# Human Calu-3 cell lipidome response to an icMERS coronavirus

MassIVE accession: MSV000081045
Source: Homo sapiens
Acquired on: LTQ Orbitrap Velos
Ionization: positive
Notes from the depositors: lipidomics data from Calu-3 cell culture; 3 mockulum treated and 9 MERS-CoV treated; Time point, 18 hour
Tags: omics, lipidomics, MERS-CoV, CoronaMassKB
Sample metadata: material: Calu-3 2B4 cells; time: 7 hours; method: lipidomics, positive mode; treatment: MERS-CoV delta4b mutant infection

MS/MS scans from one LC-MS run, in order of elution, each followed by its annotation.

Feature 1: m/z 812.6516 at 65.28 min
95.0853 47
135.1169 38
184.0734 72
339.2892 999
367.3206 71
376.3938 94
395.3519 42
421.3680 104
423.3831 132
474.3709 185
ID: C47H91NO7P+; most likely C47H90NO7P as [M+H]+. No structure assigned. Confidence 0.99.
Peak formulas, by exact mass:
95.0853 C7H11+
184.0734 C5H15NO4P+
339.2892 C21H39O3+
367.3206 C23H43O3+
376.3938 C26H50N+
395.3519 C25H47O3+
421.3680 C27H49O3+
423.3831 C27H51O3+
474.3709 C26H53NO4P+

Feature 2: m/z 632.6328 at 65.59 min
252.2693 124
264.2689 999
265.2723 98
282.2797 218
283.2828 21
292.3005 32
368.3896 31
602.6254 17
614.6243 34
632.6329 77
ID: Head-group and chain ions give ceramide: Cer 18:1;O2/24:0, C42H83NO3, [M+H-H2O]+.
Peak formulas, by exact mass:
252.2693 C17H34N+
264.2689 C18H34N+
282.2797 C18H36NO+
632.6329 precursor

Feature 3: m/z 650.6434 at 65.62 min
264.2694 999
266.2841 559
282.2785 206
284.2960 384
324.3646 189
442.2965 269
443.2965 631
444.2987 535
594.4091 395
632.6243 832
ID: Lipid: Cer 18:1;O2/24:0 (C42H83NO3, [M+H]+). Double-bond positions are not determined.
Peak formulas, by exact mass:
264.2694 C18H34N+
266.2841 C18H36N+
282.2785 C18H36NO+
284.2960 C18H38NO+
